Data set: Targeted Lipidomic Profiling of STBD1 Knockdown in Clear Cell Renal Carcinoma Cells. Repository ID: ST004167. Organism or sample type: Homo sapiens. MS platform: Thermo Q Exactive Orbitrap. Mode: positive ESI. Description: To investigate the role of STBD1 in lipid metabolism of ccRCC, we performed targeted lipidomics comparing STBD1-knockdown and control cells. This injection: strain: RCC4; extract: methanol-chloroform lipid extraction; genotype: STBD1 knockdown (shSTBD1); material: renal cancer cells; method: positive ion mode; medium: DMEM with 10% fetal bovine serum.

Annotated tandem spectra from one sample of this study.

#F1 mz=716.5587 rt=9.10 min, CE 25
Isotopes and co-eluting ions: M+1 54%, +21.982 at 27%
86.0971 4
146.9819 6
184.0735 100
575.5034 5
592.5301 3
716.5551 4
C40H79NO7P+; most likely C40H78NO7P as [M+H]+. No structure assigned. (p = 0.94).
Fragment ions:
86.0971 C5H12N+
184.0735 C5H15NO4P+
716.5551 C40H79NO7P+ (precursor)

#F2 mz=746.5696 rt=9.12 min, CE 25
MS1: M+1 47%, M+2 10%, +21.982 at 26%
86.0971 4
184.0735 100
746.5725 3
C41H81NO8P+; most likely C41H80NO8P as [M+H]+. No structure assigned. (p = 0.93).
Fragment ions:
184.0735 C5H15NO4P+
746.5725 C41H81NO8P+ (precursor)

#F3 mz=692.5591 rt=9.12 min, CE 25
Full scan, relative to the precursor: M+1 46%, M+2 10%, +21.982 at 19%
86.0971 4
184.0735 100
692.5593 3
Lipid PC O-30:0 (C38H78NO7P, [M+H]+); chains and positions are not fixed. (p = 0.96).
Fragment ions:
184.0735 C5H15NO4P+
692.5593 C38H79NO7P+ (precursor)

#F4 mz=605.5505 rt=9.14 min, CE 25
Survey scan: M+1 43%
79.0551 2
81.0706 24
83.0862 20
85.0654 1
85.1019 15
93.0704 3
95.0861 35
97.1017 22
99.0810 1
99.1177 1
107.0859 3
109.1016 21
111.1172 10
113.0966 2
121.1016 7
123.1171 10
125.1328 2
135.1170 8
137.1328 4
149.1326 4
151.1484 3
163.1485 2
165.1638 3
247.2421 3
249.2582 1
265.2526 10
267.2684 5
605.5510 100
Composition C39H73O4+; not identified further. (p = 1.00).
Fragment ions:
79.0551 C6H7+
81.0706 C6H9+
83.0862 C6H11+
85.1019 C6H13+
93.0704 C7H9+
95.0861 C7H11+
97.1017 C7H13+
107.0859 C8H11+
109.1016 C8H13+
111.1172 C8H15+
113.0966 C7H13O+
121.1016 C9H13+
123.1171 C9H15+
125.1328 C9H17+
135.1170 C10H15+
137.1328 C10H17+
149.1326 C11H17+
151.1484 C11H19+
163.1485 C12H19+
165.1638 C12H21+
605.5510 C39H73O4+ (precursor)

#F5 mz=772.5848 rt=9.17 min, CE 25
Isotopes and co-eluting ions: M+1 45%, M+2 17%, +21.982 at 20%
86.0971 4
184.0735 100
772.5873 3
C43H83NO8P+; most likely C43H82NO8P as [M+H]+. No structure assigned. Likely class: Glycerophospholipids. (p = 0.99).
Fragment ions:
86.0971 C5H12N+
184.0735 C5H15NO4P+
772.5873 C43H83NO8P+ (precursor)

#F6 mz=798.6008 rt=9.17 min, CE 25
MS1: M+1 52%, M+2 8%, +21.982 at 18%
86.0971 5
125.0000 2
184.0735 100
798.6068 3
Best ion formula, uncertain: C45H85NO8P+.
Fragment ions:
86.0971 C5H12N+
184.0735 C5H15NO4P+
798.6068 C45H85NO8P+ (precursor)

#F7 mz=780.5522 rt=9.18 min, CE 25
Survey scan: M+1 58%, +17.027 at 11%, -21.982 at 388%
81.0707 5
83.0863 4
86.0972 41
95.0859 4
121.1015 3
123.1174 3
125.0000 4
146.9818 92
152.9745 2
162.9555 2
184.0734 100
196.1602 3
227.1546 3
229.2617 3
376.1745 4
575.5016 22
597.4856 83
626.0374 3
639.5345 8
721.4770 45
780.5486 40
Composition C42H80NNaO8P+; not identified further. Likely class: Glycerophospholipids. (p = 0.99).
Fragment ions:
81.0707 C6H9+
86.0972 C5H12N+
146.9818 C2H5NaO4P+
639.5345 C40H72NaO4+ (C2H8NO4P lost)
780.5486 C42H80NNaO8P+ (precursor)

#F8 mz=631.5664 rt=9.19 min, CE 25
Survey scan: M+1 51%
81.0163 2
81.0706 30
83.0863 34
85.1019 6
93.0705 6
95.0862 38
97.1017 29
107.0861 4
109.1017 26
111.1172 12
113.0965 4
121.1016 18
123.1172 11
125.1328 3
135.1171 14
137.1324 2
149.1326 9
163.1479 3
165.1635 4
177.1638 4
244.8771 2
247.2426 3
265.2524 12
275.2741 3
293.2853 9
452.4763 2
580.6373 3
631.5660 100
C41H75O4+; most likely C41H76O5 as [M+H-H2O]+. No structure assigned. (p = 0.95).
Fragment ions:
81.0706 C6H9+
83.0863 C6H11+
85.1019 C6H13+
93.0705 C7H9+
95.0862 C7H11+
97.1017 C7H13+
107.0861 C8H11+
109.1017 C8H13+
111.1172 C8H15+
113.0965 C7H13O+
121.1016 C9H13+
123.1172 C9H15+
125.1328 C9H17+
135.1171 C10H15+
137.1324 C10H17+
149.1326 C11H17+
177.1638 C13H21+
247.2426 C18H31+
275.2741 C20H35+
293.2853 C20H37O+
631.5660 C41H75O4+ (precursor)

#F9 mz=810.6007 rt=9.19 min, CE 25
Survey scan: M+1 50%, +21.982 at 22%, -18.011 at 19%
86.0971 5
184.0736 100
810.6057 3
C46H85NO8P+; most likely C46H84NO8P as [M+H]+. No structure assigned. Likely class: Glycerophospholipids. (p = 1.00).
Fragment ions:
86.0971 C5H12N+
184.0736 C5H15NO4P+
810.6057 C46H85NO8P+ (precursor)

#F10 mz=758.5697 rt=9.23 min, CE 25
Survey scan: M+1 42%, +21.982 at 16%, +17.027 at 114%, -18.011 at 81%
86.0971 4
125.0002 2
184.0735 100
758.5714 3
Lipid PC 34:2 (C42H80NO8P, [M+H]+); chains and positions are not fixed. (p = 0.99).
Fragment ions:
86.0971 C5H12N+
184.0735 C5H15NO4P+
758.5714 C42H81NO8P+ (precursor)

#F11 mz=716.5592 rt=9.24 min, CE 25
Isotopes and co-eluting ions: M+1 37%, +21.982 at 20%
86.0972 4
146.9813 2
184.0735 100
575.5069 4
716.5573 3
C40H79NO7P+; most likely C40H78NO7P as [M+H]+. No structure assigned. (p = 0.95).
Fragment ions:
86.0972 C5H12N+
184.0735 C5H15NO4P+
575.5069 C37H67O4+ (C3H12NO3P lost)
716.5573 C40H79NO7P+ (precursor)

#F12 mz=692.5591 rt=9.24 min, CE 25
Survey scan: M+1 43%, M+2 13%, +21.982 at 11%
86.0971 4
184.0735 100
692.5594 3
Lipid PC O-30:0 (C38H78NO7P, [M+H]+); chains and positions are not fixed. (p = 0.96).
Fragment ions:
184.0735 C5H15NO4P+
692.5594 C38H79NO7P+ (precursor)
